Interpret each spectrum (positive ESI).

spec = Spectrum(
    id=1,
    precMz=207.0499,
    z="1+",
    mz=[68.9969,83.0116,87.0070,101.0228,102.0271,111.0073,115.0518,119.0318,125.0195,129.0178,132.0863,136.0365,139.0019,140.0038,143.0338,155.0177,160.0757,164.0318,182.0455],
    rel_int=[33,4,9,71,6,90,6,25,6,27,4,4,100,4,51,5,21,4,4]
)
Likely formula C7H10O7 ([M+H]+, ion C7H11O7+). Estimated probability 0.99. RT 0.5 min.
Assigned peaks: 68.9969 C3HO2+ loss of C4H10O5 | 87.0070 C3H3O3+ loss of C4H8O4 | 101.0228 C4H5O3+ loss of C3H6O4 | 111.0073 C5H3O3+ loss of C2H8O4 | 129.0178 C5H5O4+ loss of C2H6O3 | 143.0338 C6H7O4+ loss of CH2O2 + H2O | 155.0177 C3H7O7+ loss of C4H4
Chance of each structure for C7H10O7 [M+H]+: 2-hydroxy-2-(2-methoxy-2-oxoethyl)butanedioic acid, COC(=O)CC(O)(CC(=O)O)C(=O)O (37%) | 3-Hydroxy-3-(methoxycarbonyl)pentanedioic acid, COC(=O)C(O)(CC(=O)O)CC(=O)O (6%) | none of these (57%)

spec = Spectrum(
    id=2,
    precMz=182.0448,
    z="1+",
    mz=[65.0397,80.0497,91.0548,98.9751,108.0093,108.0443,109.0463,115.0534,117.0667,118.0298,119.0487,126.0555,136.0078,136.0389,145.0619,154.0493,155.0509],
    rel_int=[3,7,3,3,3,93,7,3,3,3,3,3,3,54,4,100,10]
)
Ion formula C8H8NO4+; adduct and structure open. Estimated probability 0.97. RT 0.5 min.
Assigned peaks: 80.0497 C5H6N+ loss of C3H2O4 | 108.0443 C6H6NO+ loss of C2H2O3 | 136.0389 C7H6NO2+ loss of CH2O2 | 154.0493 C7H8NO3+ loss of CO

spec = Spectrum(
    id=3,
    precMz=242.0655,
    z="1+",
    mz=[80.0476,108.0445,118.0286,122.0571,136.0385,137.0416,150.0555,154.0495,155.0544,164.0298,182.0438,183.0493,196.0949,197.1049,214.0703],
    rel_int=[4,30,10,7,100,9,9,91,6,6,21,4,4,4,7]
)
Likely formula C10H11NO6 ([M+H]+, ion C10H12NO6+). Estimated probability 0.89. RT 0.6 min.
Assigned peaks: 108.0445 C6H6NO+ loss of C4H6O5 | 118.0286 C7H4NO+ loss of C3H8O5 | 136.0385 C7H6NO2+ loss of C3H6O4 | 150.0555 C8H8NO2+ loss of C2H4O4 | 154.0495 C7H8NO3+ loss of C3H4O3 | 182.0438 C8H8NO4+ loss of C2H4O2 | 214.0703 C9H12NO5+ loss of CO

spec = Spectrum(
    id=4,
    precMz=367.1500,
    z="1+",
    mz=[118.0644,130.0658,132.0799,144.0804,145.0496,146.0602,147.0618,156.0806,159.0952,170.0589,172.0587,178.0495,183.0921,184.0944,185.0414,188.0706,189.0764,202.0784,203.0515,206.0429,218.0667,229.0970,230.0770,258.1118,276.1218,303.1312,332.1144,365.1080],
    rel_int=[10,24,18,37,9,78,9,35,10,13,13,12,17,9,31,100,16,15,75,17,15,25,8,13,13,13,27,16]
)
Likely formula C17H22N2O7 ([M+H]+, ion C17H23N2O7+). Estimated probability 0.93. RT 0.7 min.
Assigned peaks: 118.0644 C8H8N+ | 132.0799 C9H10N+ | 144.0804 C10H10N+ | 145.0496 C6H9O4+ | 146.0602 C9H8NO+ | 156.0806 C11H10N+ | 170.0589 C11H8NO+ loss of C6H15NO6 | 178.0495 C9H8NO3+ loss of C8H15NO4 | 183.0921 C12H11N2+ loss of C5H12O7 | 188.0706 C11H10NO2+ loss of C6H13NO5 | 229.0970 C13H13N2O2+ loss of C4H10O5 | 258.1118 C15H16NO3+ loss of C2H7NO4 | 276.1218 C15H18NO4+ loss of C2H5NO3 | 303.1312 C13H21NO7+•
Chance of each structure for C17H22N2O7 [M+H]+: 1-beta-D-Glucopyranosyl-L-tryptophan, NC(Cc1cn(C2OC(CO)C(O)C(O)C2O)c2ccccc12)C(=O)O (18%) | O=CC(NC(Cc1c[nH]c2ccccc12)C(=O)O)C(O)C(O)C(O)CO (in silico) (4%) | none of these (78%)

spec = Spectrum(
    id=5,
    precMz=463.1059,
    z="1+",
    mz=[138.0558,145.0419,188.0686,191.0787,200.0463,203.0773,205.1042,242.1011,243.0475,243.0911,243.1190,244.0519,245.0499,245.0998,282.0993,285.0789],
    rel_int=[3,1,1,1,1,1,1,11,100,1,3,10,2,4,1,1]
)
Likely formula C8H12O7 ([2M+Na]+, ion C16H24NaO14+). Likely class: Carboxylic acids and derivatives. Another ion of the same compound would help confirm this. Estimated probability 0.93. RT 0.7 min.
Assigned peaks: 243.0475 C8H12NaO7+

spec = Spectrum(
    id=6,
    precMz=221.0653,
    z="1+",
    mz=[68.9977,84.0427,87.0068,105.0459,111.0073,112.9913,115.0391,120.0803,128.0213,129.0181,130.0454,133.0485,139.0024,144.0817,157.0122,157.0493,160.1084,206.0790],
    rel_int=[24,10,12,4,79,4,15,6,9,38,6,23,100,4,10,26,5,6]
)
Likely formula C8H12O7 ([M+H]+, ion C8H13O7+). Likely class: Carboxylic acids and derivatives. Estimated probability 0.99. RT 0.8 min.
Assigned peaks: 68.9977 C3HO2+ loss of C5H12O5 | 87.0068 C3H3O3+ loss of C5H10O4 | 111.0073 C5H3O3+ loss of C3H10O4 | 115.0391 C5H7O3+ loss of C3H6O4 | 129.0181 C5H5O4+ loss of C3H8O3 | 133.0485 C5H9O4+ loss of C3H4O3 | 157.0122 C6H5O5+ loss of C2H8O2 | 157.0493 C7H9O4+ loss of CH2O2 + H2O
Chance of each structure for C8H12O7 [M+H]+: 2-(2-ethoxy-2-oxoethyl)-2-hydroxybutanedioic acid, CCOC(=O)CC(O)(CC(=O)O)C(=O)O (40%) | Citronensauredimethylester, COC(=O)CC(O)(CC(=O)OC)C(=O)O (4%) | 3-ethoxycarbonyl-3-hydroxypentanedioic acid, CCOC(=O)C(O)(CC(=O)O)CC(=O)O (3%) | none of these (53%)

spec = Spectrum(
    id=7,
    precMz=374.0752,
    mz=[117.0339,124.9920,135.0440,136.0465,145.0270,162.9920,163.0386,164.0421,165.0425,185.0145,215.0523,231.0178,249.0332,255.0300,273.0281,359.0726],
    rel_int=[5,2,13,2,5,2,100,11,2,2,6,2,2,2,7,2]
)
Unassigned. RT 1.6 min.

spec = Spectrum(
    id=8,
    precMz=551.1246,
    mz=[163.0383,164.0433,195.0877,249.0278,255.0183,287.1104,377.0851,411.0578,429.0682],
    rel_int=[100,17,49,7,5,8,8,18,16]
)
Not annotated. RT 1.7 min.

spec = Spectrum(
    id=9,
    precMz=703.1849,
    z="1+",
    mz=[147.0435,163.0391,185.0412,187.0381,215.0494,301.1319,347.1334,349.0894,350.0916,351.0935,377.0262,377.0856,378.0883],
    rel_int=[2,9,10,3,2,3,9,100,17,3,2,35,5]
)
Likely formula C31H36O17 ([M+Na]+, ion C31H36NaO17+). Estimated probability 0.94. RT 2.1 min.
Assigned peaks: 163.0391 C9H7O3+ | 185.0412 C6H10NaO5+ | 347.1334 C15H23O9+ | 377.0856 C18H17O9+

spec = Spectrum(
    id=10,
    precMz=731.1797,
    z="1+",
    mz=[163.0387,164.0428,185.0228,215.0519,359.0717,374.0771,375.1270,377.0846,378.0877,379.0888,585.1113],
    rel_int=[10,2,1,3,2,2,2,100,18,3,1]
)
Ion formula C32H36NaO18+; adduct and structure open. Estimated probability 1.00. RT 2.2 min.
Assigned peaks: 163.0387 C9H7O3+

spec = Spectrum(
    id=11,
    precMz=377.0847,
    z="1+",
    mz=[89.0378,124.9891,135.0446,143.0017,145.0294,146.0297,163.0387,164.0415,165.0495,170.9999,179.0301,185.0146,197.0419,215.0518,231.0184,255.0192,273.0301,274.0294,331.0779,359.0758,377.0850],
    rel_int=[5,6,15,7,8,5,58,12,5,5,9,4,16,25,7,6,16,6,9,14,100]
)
[M+Na]+ of C16H18O9: Chlorogenic Acid, O=C(C=Cc1ccc(O)c(O)c1)OC1CC(O)(C(=O)O)CC(O)C1O, or an isomer much like it. Estimated probability 0.97. RT 2.2 min.
Assigned peaks: 89.0378 C7H5+ | 135.0446 C8H7O2+ | 163.0387 C9H7O3+ | 179.0301 C7H8NaO4+ loss of C9H10O5 | 197.0419 C7H10NaO5+ loss of C9H8O4 | 215.0518 C7H12NaO6+ loss of C9H6O3 | 331.0779 C15H16NaO7+ loss of CH2O2 | 377.0850 C16H18NaO9+ (precursor)
Chance of each structure for C16H18O9 [M+Na]+: Chlorogenic Acid, O=C(C=Cc1ccc(O)c(O)c1)OC1CC(O)(C(=O)O)CC(O)C1O (48%) | Cryptochlorogenic acid, O=C(C=Cc1ccc(O)c(O)c1)OC1C(O)CC(O)(C(=O)O)CC1O (13%) | 1-Caffeoylquinic acid, O=C(C=Cc1ccc(O)c(O)c1)OC1(C(=O)O)CC(O)C(O)C(O)C1 (5%) | none of these (34%)

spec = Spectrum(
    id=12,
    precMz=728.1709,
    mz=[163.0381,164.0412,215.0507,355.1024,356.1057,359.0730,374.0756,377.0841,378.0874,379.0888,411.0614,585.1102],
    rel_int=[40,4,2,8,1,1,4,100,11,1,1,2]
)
Unassigned. RT 2.2 min.

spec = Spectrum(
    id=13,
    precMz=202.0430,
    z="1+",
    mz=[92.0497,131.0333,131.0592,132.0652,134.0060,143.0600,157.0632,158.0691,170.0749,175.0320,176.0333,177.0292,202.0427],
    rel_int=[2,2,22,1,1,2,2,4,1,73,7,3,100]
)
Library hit: Thiabendazole; C10H7N3S; [M+H]+; c1ccc2[nH]c(-c3cscn3)nc2c1. RT 2.2 min.
Assigned peaks: 92.0497 C6H6N+ loss of C4H2N2S | 131.0592 C8H7N2+ loss of C2HNS | 143.0600 C9H7N2+ loss of CHNS | 175.0320 C9H7N2S+ loss of HCN | 202.0427 C10H8N3S+ (precursor)

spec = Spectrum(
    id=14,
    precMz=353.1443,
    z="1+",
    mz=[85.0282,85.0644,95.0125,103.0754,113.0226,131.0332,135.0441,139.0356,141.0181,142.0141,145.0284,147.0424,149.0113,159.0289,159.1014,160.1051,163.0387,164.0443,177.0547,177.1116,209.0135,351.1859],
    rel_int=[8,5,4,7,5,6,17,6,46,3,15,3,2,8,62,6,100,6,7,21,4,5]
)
Likely formula C14H24O10 ([M+H]+, ion C14H25O10+). Estimated probability 0.98. RT 3.0 min.
Assigned peaks: 85.0282 C4H5O2+ | 85.0644 C5H9O+ | 95.0125 C5H3O2+ | 103.0754 C5H11O2+ | 113.0226 C5H5O3+ | 131.0332 C5H7O4+ | 135.0441 C8H7O2+ | 141.0181 C6H5O4+ | 145.0284 C9H5O2+ | 159.0289 C6H7O5+ loss of C8H18O5 | 159.1014 C8H15O3+ loss of C6H10O7 | 163.0387 C9H7O3+ loss of C5H18O7 | 177.0547 C10H9O3+ loss of C4H16O7 | 177.1116 C8H17O4+ loss of C6H8O6

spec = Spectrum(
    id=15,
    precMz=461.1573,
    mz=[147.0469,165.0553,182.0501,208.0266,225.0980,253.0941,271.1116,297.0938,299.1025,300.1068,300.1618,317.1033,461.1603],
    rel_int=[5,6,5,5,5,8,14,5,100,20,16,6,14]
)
Unknown. RT 3.2 min.

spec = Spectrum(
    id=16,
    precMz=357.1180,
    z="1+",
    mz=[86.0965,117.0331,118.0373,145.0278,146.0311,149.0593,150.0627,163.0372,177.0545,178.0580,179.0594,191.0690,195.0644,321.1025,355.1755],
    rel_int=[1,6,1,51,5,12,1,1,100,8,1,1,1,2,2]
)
Likely formula C16H20O9 ([M+H]+, ion C16H21O9+). Likely class: Cinnamic acids and derivatives. Estimated probability 0.99. RT 3.3 min.
Assigned peaks: 117.0331 C8H5O+ | 145.0278 C9H5O2+ | 149.0593 C9H9O2+ | 177.0545 C10H9O3+ loss of C6H12O6
Chance of each structure for C16H20O9 [M+H]+: Feruloyl Hexoside, COc1cc(C=CC(=O)OC2OC(CO)C(O)C(O)C2O)ccc1O (20%) | HY-N2723, COc1cc(C=CC(=O)OCC2OC(O)C(O)C(O)C2O)ccc1O (8%) | none of these (72%)

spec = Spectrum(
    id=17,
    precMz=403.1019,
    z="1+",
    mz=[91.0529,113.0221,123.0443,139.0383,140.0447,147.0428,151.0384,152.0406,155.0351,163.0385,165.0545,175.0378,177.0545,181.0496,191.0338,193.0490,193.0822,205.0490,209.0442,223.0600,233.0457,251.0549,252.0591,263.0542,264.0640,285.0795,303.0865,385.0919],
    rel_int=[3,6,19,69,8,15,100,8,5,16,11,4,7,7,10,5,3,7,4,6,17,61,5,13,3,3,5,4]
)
Likely formula C20H18O9 ([M+H]+, ion C20H19O9+). Estimated probability 0.96. RT 3.4 min.
Assigned peaks: 113.0221 C5H5O3+ | 123.0443 C7H7O2+ | 139.0383 C7H7O3+ | 147.0428 C9H7O2+ | 151.0384 C8H7O3+ | 163.0385 C9H7O3+ | 165.0545 C9H9O3+ | 177.0545 C10H9O3+ | 181.0496 C9H9O4+ | 191.0338 C10H7O4+ | 193.0490 C10H9O4+ | 205.0490 C11H9O4+ loss of C9H10O5 | 209.0442 C10H9O5+ loss of C10H10O4 | 223.0600 C11H11O5+ loss of C9H8O4 | 251.0549 C12H11O6+ loss of C8H8O3 | 263.0542 C13H11O6+ loss of C7H8O3 | 303.0865 C16H15O6+ loss of C4H4O3
Chance of each structure for C20H18O9 [M+H]+: O=C1COC(Cc2c(O)cc(O)c3c2OC(c2ccc(O)c(O)c2)C(O)C3)=C1O (15%) | O=C1COC(Cc2c(O)cc3c(c2O)CC(O)C(c2ccc(O)c(O)c2)O3)=C1O (10%) | none of these (75%)

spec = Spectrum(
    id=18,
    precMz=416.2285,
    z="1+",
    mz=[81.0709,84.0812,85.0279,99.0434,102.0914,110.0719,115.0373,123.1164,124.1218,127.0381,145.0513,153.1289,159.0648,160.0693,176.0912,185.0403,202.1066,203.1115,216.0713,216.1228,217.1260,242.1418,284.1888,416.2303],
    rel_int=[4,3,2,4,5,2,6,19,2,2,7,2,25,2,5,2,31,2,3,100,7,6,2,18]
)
Likely formula C20H33NO8 ([M+H]+, ion C20H34NO8+). Estimated probability 0.98. RT 3.4 min.
Assigned peaks: 102.0914 C5H12NO+ | 123.1164 C9H15+ | 159.0648 C7H11O4+ | 176.0912 C7H14NO4+ | 202.1066 C9H16NO4+ | 216.1228 C10H18NO4+ | 416.2303 C20H34NO8+ (precursor)
Chance of each structure for C20H33NO8 [M+H]+: COC(=O)CCC(=O)OCCN1C(C)(C)CC(OC(=O)CCC(=O)O)CC1(C)C (in silico) (17%) | none of these (83%)

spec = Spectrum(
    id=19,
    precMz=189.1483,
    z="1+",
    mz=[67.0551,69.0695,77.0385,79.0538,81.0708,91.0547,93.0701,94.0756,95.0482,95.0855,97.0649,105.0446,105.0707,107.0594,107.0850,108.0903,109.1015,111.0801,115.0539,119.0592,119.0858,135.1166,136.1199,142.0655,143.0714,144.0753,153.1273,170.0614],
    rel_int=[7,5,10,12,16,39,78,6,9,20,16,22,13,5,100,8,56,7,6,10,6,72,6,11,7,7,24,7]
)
Likely formula C10H20O3 ([M+H]+, ion C10H21O3+). Estimated probability 0.98. RT 3.6 min.
Assigned peaks: 69.0695 C5H9+ loss of C5H12O3 | 77.0385 C6H5+ loss of C4H16O3 | 79.0538 C6H7+ loss of C4H14O3 | 91.0547 C7H7+ loss of C3H14O3 | 93.0701 C7H9+ loss of C3H12O3 | 95.0482 C6H7O+ loss of C4H14O2 | 95.0855 C7H11+ loss of C3H10O3 | 97.0649 C6H9O+ loss of C4H12O2 | 107.0850 C8H11+ loss of C2H10O3 | 109.1015 C8H13+ loss of C2H8O3 | 111.0801 C7H11O+ loss of C3H10O2 | 119.0858 C9H11+ loss of CH10O3 | 135.1166 C10H15+ loss of 3 H2O | 153.1273 C10H17O+ loss of 2 H2O

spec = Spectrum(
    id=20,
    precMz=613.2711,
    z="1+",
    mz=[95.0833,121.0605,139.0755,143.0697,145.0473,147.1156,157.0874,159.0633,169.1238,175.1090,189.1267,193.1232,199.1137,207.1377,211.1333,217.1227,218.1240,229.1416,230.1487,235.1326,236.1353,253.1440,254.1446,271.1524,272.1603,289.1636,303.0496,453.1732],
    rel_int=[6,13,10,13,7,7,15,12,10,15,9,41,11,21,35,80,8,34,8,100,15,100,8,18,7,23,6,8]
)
Likely formula C26H44O16 ([M+H]+, ion C26H45O16+). Likely class: Fatty Acyls. Estimated probability 0.97. RT 3.6 min.
Assigned peaks: 139.0755 C8H11O2+ | 143.0697 C7H11O3+ | 147.1156 C11H15+ | 189.1267 C13H17O+ | 207.1377 C13H19O2+ | 211.1333 C12H19O3+ | 217.1227 C14H17O2+ | 235.1326 C14H19O3+ | 253.1440 C14H21O4+ | 271.1524 C14H23O5+ | 289.1636 C14H25O6+ | 303.0496 C15H11O7+
Chance of each structure for C26H44O16 [M+H]+: CC(CC=CCC(C)C(CC(=O)O)OC1OC(CO)C(O)C(O)C1O)C(CC(=O)O)OC1OC(CO)C(O)C(O)C1O (18%) | none of these (82%)

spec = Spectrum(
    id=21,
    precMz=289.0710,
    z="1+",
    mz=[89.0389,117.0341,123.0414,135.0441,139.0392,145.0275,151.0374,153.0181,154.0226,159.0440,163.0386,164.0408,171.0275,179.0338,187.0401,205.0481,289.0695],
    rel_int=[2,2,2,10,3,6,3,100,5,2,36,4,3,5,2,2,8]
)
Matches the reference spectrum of Eriodictyol. Formula C15H12O6, ion [M+H]+, structure O=C1CC(c2ccc(O)c(O)c2)Oc2cc(O)cc(O)c21. The spectrum does not separate it from O=C1c2cc(O)cc(O)c2OCC1c1ccc(O)c(O)c1. RT 3.7 min.
Assigned peaks: 117.0341 C8H5O+ loss of C7H8O5 | 135.0441 C8H7O2+ loss of C7H6O4 | 139.0392 C7H7O3+ loss of C8H6O3 | 145.0275 C9H5O2+ loss of C6H8O4 | 153.0181 C7H5O4+ loss of C8H8O2 | 159.0440 C10H7O2+ loss of C5H6O4 | 163.0386 C9H7O3+ loss of C6H6O3 | 171.0275 C7H7O5+ loss of C8H6O | 179.0338 C9H7O4+ loss of C6H6O2 | 205.0481 C11H9O4+ loss of C4H4O2 | 289.0695 C15H13O6+ (precursor)

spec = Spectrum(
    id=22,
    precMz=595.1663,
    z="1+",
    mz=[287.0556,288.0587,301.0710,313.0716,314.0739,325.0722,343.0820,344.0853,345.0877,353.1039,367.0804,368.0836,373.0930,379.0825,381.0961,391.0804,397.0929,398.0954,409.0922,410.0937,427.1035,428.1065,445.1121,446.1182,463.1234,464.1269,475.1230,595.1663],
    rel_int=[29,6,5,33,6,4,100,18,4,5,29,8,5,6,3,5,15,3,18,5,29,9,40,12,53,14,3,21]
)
Ion formula C27H31O15+; adduct and structure open. Estimated probability 1.00. RT 3.8 min.
Assigned peaks: 287.0556 C15H11O6+ | 301.0710 C16H13O6+ | 343.0820 C18H15O7+ | 367.0804 C20H15O7+ | 445.1121 C22H21O10+ loss of C5H10O5 | 463.1234 C22H23O11+ loss of C5H8O4 | 595.1663 C27H31O15+ (precursor)

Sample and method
Source given for the study: food metagenome
Instrument: maXis
Study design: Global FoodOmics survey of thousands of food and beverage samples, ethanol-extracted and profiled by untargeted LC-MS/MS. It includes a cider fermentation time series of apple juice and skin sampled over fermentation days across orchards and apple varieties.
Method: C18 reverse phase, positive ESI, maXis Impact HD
Extract: ethanol-water
Material: beverage
Title: GFOP - Food - Plate1-26;28
